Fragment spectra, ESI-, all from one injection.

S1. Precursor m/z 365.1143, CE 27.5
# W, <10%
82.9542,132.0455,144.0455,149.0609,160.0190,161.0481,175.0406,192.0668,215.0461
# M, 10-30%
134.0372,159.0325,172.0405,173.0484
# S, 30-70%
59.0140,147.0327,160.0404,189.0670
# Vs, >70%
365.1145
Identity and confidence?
Likely formula C20H18N2O5 ([M-H]-, ion C20H17N2O5-). (p = 0.96).
Peak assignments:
m/z 365.1145 precursor
m/z 215.0461 C11H7N2O3- (loss of C9H10O2)
m/z 192.0668 C10H10NO3- (loss of C10H7NO2)
m/z 189.0670 C10H9N2O2- (loss of C10H8O3)
m/z 175.0406 C10H7O3- (loss of C10H10N2O2)
m/z 173.0484 C10H7NO2-•
m/z 172.0405 C10H6NO2- (loss of C10H11NO3)
m/z 160.0404 C9H6NO2-
m/z 159.0325 C9H5NO2-•
m/z 149.0609 C9H9O2-
m/z 147.0327 C8H5NO2-•
m/z 144.0455 C9H6NO-
m/z 134.0372 C8H6O2-•
m/z 132.0455 C8H6NO-
m/z 59.0140 C2H3O2-

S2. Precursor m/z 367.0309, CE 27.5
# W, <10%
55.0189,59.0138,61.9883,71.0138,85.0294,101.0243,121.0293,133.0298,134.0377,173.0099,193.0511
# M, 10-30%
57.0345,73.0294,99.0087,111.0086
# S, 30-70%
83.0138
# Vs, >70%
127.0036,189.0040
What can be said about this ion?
Likely formula C15H12O11 ([M-H]-, ion C15H11O11-). (p = 0.82).
Peak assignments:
m/z 189.0040 C6H5O7- (loss of C9H6O4)
m/z 133.0298 C8H5O2-
m/z 127.0036 C5H3O4-
m/z 121.0293 C7H5O2-
m/z 111.0086 C5H3O3-
m/z 101.0243 C4H5O3-
m/z 99.0087 C4H3O3-
m/z 85.0294 C4H5O2-
m/z 83.0138 C4H3O2-
m/z 73.0294 C3H5O2-
m/z 57.0345 C3H5O-
m/z 55.0189 C3H3O-

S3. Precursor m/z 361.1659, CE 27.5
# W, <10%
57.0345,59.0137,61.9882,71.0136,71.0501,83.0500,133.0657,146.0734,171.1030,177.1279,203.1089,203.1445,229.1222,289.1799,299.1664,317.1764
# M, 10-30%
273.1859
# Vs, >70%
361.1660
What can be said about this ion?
The ion is C20H25O6-. (p = 1.00).
Peak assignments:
m/z 361.1660 precursor
m/z 317.1764 C19H25O4- (loss of CO2)
m/z 289.1799 C18H25O3- (loss of C2O3)
m/z 273.1859 C18H25O2- (loss of C2O4)
m/z 229.1222 C15H17O2- (loss of C5H8O4)
m/z 203.1445 C14H19O- (loss of C6H6O5)
m/z 177.1279 C12H17O- (loss of C8H8O5)
m/z 171.1030 C9H15O3- (loss of C11H10O3)
m/z 133.0657 C9H9O-
m/z 83.0500 C5H7O-
m/z 71.0501 C4H7O-
m/z 71.0136 C3H3O2-
m/z 59.0137 C2H3O2-
m/z 57.0345 C3H5O-

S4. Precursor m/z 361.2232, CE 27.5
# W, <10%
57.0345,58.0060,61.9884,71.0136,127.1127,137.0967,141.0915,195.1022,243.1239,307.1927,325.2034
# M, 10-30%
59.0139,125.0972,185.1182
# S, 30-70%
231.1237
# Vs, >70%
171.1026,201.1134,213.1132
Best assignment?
Likely formula C18H34O7 ([M-H]-, ion C18H33O7-). (p = 0.98).
Structure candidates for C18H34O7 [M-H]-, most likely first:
0.13 CCC=CCC(O)C(O)C(O)C(O)C(O)CCCCCCCC(=O)O (in silico)
0.87 other
Peak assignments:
m/z 231.1237 C11H19O5- (loss of C7H14O2)
m/z 213.1132 C11H17O4- (loss of C7H16O3)
m/z 201.1134 C10H17O4- (loss of C8H16O3)
m/z 195.1022 C11H15O3- (loss of C7H18O4)
m/z 185.1182 C10H17O3- (loss of C8H16O4)
m/z 171.1026 C9H15O3- (loss of C9H18O4)
m/z 127.1127 C8H15O-
m/z 125.0972 C8H13O-
m/z 59.0139 C2H3O2-

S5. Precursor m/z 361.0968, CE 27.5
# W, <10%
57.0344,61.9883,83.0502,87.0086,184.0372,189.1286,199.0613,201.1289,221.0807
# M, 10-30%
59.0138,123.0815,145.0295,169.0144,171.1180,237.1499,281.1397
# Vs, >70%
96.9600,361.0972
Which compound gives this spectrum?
Likely formula C15H22O8S ([M-H]-, ion C15H21O8S-). (p = 0.96).
Peak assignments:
m/z 361.0972 precursor
m/z 281.1397 C15H21O5- (loss of SO3)
m/z 237.1499 C14H21O3- (loss of CO5S)
m/z 221.0807 C12H13O4- (loss of C3H8O4S)
m/z 201.1289 C14H17O- (loss of CH4O7S)
m/z 199.0613 C9H11O5- (loss of C6H10O3S)
m/z 189.1286 C13H17O- (loss of C2H4O7S)
m/z 171.1180 C13H15- (loss of C2H6O8S)
m/z 169.0144 C7H5O5- (loss of C8H16O3S)
m/z 145.0295 C9H5O2-
m/z 123.0815 C8H11O-
m/z 96.9600 HO4S-
m/z 87.0086 C3H3O3-
m/z 83.0502 C5H7O-
m/z 59.0138 C2H3O2-
m/z 57.0344 C3H5O-

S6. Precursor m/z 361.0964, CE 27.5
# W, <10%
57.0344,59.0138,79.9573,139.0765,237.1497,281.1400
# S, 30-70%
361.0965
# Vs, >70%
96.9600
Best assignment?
Likely formula C15H22O8S ([M-H]-, ion C15H21O8S-). (p = 0.93).
Peak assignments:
m/z 361.0965 precursor
m/z 237.1497 C14H21O3- (loss of CO5S)
m/z 96.9600 HO4S-

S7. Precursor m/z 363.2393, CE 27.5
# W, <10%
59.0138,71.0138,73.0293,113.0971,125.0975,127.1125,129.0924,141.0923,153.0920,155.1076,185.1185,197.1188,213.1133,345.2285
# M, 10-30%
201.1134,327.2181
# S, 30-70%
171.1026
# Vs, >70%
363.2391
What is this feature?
Likely formula C18H36O7 ([M-H]-, ion C18H35O7-). (p = 0.99).
Structure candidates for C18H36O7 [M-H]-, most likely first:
0.09 CCCCCC(O)C(O)C(O)C(O)C(O)CCCCCCCC(=O)O (in silico)
0.05 9,10,12,13,18-pentahydroxyoctadecanoic acid, O=C(O)CCCCCCCC(O)C(O)CC(O)C(O)CCCCCO
0.86 other
Peak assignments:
m/z 363.2391 precursor
m/z 345.2285 C18H33O6- (loss of H2O)
m/z 327.2181 C18H31O5- (loss of 2 H2O)
m/z 201.1134 C10H17O4- (loss of C8H18O3)
m/z 197.1188 C11H17O3- (loss of C7H18O4)
m/z 185.1185 C10H17O3- (loss of C8H18O4)
m/z 171.1026 C9H15O3- (loss of C9H20O4)
m/z 153.0920 C9H13O2-
m/z 141.0923 C8H13O2-
m/z 129.0924 C7H13O2-
m/z 127.1125 C8H15O-
m/z 125.0975 C8H13O-
m/z 73.0293 C3H5O2-
m/z 71.0138 C3H3O2-
m/z 59.0138 C2H3O2-

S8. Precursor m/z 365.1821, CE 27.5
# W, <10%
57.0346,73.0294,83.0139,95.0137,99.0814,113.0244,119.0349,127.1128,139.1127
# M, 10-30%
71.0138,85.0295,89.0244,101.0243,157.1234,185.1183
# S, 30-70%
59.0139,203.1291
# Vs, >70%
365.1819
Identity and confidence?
The ion is C16H29O9-. (p = 1.00).
Peak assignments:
m/z 365.1819 precursor
m/z 203.1291 C10H19O4- (loss of C6H10O5)
m/z 185.1183 C10H17O3- (loss of C6H12O6)
m/z 157.1234 C9H17O2-
m/z 139.1127 C9H15O-
m/z 127.1128 C8H15O-
m/z 119.0349 C4H7O4-
m/z 113.0244 C5H5O3-
m/z 101.0243 C4H5O3-
m/z 99.0814 C6H11O-
m/z 95.0137 C5H3O2-
m/z 89.0244 C3H5O3-
m/z 85.0295 C4H5O2-
m/z 73.0294 C3H5O2-
m/z 71.0138 C3H3O2-
m/z 59.0139 C2H3O2-
m/z 57.0346 C3H5O-

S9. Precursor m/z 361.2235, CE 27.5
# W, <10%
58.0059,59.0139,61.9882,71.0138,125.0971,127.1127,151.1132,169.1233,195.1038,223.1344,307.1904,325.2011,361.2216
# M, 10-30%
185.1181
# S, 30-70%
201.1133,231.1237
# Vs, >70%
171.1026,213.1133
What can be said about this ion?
Likely formula C18H34O7 ([M-H]-, ion C18H33O7-). Class: Fatty Acyls. (p = 0.98).
Structure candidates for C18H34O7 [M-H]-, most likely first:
0.13 CCC=CCC(O)C(O)C(O)C(O)C(O)CCCCCCCC(=O)O (in silico)
0.87 other
Peak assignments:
m/z 361.2216 precursor
m/z 325.2011 C18H29O5- (loss of 2 H2O)
m/z 231.1237 C11H19O5- (loss of C7H14O2)
m/z 213.1133 C11H17O4- (loss of C7H16O3)
m/z 201.1133 C10H17O4- (loss of C8H16O3)
m/z 185.1181 C10H17O3- (loss of C8H16O4)
m/z 171.1026 C9H15O3- (loss of C9H18O4)
m/z 127.1127 C8H15O-
m/z 125.0971 C8H13O-
m/z 71.0138 C3H3O2-
m/z 59.0139 C2H3O2-

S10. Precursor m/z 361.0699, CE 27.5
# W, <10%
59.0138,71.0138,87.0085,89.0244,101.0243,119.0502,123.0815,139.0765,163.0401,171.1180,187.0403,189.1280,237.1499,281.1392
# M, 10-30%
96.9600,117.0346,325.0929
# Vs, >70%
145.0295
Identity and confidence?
Likely formula C15H18O8 ([M+Cl]-, ion C15H18ClO8-). (p = 0.96).
Structure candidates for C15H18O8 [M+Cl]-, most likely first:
0.21 O=C(C=Cc1ccc(O)cc1)OC1C(O)OC(CO)C(O)C1O
0.05 O=C(C=Cc1ccc(O)cc1)OC1C(CO)OC(O)C(O)C1O
0.74 other
Peak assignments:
m/z 325.0929 C15H17O8- (loss of HCl)
m/z 171.1180 C13H15- (loss of C2H3ClO8)
m/z 163.0401 C9H7O3- (loss of C6H11ClO5)
m/z 145.0295 C9H5O2-
m/z 119.0502 C8H7O-
m/z 117.0346 C8H5O-
m/z 59.0138 C2H3O2-

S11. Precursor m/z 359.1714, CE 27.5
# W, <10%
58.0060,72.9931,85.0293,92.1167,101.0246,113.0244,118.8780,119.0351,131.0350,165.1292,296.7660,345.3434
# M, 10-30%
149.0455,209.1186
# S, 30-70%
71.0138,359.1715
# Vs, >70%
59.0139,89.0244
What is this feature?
Best ion formula, uncertain: C17H27O8-. (p = 0.83).
Peak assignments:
m/z 359.1715 precursor
m/z 209.1186 C12H17O3- (loss of C5H10O5)
m/z 149.0455 C5H9O5-
m/z 131.0350 C5H7O4-
m/z 113.0244 C5H5O3-
m/z 101.0246 C4H5O3-
m/z 89.0244 C3H5O3-
m/z 85.0293 C4H5O2-
m/z 71.0138 C3H3O2-
m/z 59.0139 C2H3O2-

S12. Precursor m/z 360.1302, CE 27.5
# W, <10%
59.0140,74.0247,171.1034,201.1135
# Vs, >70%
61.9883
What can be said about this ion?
The ion is best explained as C15H22NO9-.

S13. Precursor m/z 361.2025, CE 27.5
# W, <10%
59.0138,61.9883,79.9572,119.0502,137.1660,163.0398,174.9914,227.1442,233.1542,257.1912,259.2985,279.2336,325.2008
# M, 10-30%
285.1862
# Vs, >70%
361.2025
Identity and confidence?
Likely formula C21H30O5 ([M-H]-, ion C21H29O5-). (p = 0.94).
Peak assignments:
m/z 361.2025 precursor
m/z 285.1862 C19H25O2- (loss of C2H4O3)
m/z 257.1912 C18H25O- (loss of C3H4O4)
m/z 163.0398 C9H7O3- (loss of C12H22O2)
m/z 119.0502 C8H7O-
m/z 59.0138 C2H3O2-

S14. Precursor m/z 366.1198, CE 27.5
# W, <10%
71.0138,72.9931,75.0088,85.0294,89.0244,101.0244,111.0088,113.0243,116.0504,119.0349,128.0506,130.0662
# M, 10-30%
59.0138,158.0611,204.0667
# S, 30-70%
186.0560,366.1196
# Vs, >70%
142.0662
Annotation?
Likely formula C17H21NO8 ([M-H]-, ion C17H20NO8-). (p = 1.00).
Structure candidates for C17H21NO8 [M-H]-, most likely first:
0.22 O=C(O)C(Cc1c[nH]c2ccccc12)OC1OC(CO)C(O)C(O)C1O (in silico)
0.05 O=C(OC1OC(CO)C(O)C(O)C1O)C(O)Cc1cc2ccccc2[nH]1
0.73 other
Peak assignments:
m/z 366.1196 precursor
m/z 204.0667 C11H10NO3- (loss of C6H10O5)
m/z 186.0560 C11H8NO2- (loss of C6H12O6)
m/z 158.0611 C10H8NO-
m/z 142.0662 C10H8N-
m/z 116.0504 C8H6N-
m/z 111.0088 C5H3O3-
m/z 89.0244 C3H5O3-
m/z 71.0138 C3H3O2-
m/z 59.0138 C2H3O2-

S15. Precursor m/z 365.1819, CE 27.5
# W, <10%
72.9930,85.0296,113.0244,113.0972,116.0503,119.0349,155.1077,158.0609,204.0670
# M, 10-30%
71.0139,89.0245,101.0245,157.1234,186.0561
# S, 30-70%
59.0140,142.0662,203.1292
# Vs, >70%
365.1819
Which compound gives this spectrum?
Likely formula C16H30O9 ([M-H]-, ion C16H29O9-). (p = 0.96).
Peak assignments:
m/z 365.1819 precursor
m/z 203.1292 C10H19O4- (loss of C6H10O5)
m/z 157.1234 C9H17O2-
m/z 155.1077 C9H15O2-
m/z 119.0349 C4H7O4-
m/z 113.0972 C7H13O-
m/z 113.0244 C5H5O3-
m/z 101.0245 C4H5O3-
m/z 89.0245 C3H5O3-
m/z 85.0296 C4H5O2-
m/z 72.9930 C2HO3-
m/z 71.0139 C3H3O2-
m/z 59.0140 C2H3O2-

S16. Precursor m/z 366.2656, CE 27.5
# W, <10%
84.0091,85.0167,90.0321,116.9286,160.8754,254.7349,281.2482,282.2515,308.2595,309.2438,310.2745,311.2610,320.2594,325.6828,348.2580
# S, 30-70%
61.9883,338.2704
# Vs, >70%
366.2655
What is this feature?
Best ion formula, uncertain: C21H36NO4-. (p = 0.71).
Peak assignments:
m/z 366.2655 precursor
m/z 338.2704 C20H36NO3- (loss of CO)
m/z 310.2745 C19H36NO2- (loss of C2O2)
m/z 309.2438 C19H33O3- (loss of C2H3NO)
m/z 308.2595 C19H34NO2- (loss of C2H2O2)
m/z 281.2482 C18H33O2- (loss of C3H3NO2)
m/z 84.0091 C3H2NO2-

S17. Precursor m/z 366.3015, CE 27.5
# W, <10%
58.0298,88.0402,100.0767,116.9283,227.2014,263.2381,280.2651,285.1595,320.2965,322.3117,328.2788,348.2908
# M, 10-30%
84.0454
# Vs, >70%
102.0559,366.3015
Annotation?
The ion is C22H40NO3-. (p = 1.00).
Peak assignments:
m/z 366.3015 precursor
m/z 348.2908 C22H38NO2- (loss of H2O)
m/z 322.3117 C21H40NO- (loss of CO2)
m/z 320.2965 C21H38NO- (loss of CH2O2)
m/z 280.2651 C18H34NO- (loss of C4H6O2)
m/z 102.0559 C4H8NO2-
m/z 100.0767 C5H10NO-
m/z 84.0454 C4H6NO-
m/z 58.0298 C2H4NO-

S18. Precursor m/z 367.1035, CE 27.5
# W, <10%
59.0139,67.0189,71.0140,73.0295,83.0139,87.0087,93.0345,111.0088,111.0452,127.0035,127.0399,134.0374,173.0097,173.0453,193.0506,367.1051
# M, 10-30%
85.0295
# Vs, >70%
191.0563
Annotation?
[M-H]- of 3-O-Feruloylquinic acid (C17H20O9); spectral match. COc1cc(C=CC(=O)OC2CC(O)(C(=O)O)CC(O)C2O)ccc1O. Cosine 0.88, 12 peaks.
Peak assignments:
m/z 367.1051 precursor
m/z 193.0506 C10H9O4- (loss of C7H10O5)
m/z 191.0563 C7H11O6- quinate
m/z 173.0453 C7H9O5- (loss of C10H10O4)
m/z 127.0399 C6H7O3-
m/z 111.0452 C6H7O2-
m/z 93.0345 C6H5O-
m/z 87.0087 C3H3O3-
m/z 85.0295 C4H5O2-
m/z 71.0140 C3H3O2-
m/z 67.0189 C4H3O-
m/z 59.0139 C2H3O2- acetate or sugar cross-ring ion

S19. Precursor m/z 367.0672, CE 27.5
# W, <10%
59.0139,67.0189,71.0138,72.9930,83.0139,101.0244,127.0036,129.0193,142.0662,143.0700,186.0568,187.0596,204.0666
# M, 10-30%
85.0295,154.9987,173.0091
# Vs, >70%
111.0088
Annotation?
Likely formula C16H16O10 ([M-H]-, ion C16H15O10-). (p = 1.00).
Structure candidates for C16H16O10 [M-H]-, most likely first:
0.16 COc1cc(C=CC(=O)OC(C(=O)O)C(CC(=O)O)C(=O)O)ccc1O (in silico)
0.04 COc1cc(C=CC(=O)OC(=O)CC(O)(CC(=O)O)C(=O)O)ccc1O
0.80 other
Peak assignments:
m/z 173.0091 C6H5O6- (loss of C10H10O4)
m/z 129.0193 C5H5O4-
m/z 111.0088 C5H3O3-
m/z 85.0295 C4H5O2-
m/z 83.0139 C4H3O2-
m/z 72.9930 C2HO3-
m/z 67.0189 C4H3O-
m/z 59.0139 C2H3O2-

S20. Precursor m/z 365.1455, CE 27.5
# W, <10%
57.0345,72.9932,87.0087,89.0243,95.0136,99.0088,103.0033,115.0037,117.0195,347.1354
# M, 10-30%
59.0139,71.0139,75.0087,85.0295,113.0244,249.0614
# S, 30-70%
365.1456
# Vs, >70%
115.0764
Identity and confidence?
Likely formula C15H26O10 ([M-H]-, ion C15H25O10-). (p = 0.99).
Peak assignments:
m/z 365.1456 precursor
m/z 249.0614 C9H13O8- (loss of C6H12O2)
m/z 115.0764 C6H11O2-
m/z 113.0244 C5H5O3-
m/z 99.0088 C4H3O3-
m/z 87.0087 C3H3O3-
m/z 85.0295 C4H5O2-
m/z 75.0087 C2H3O3-
m/z 72.9932 C2HO3-
m/z 71.0139 C3H3O2-
m/z 59.0139 C2H3O2-

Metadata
Study organism: Zea mays
Instrument: Q Exactive
Dataset: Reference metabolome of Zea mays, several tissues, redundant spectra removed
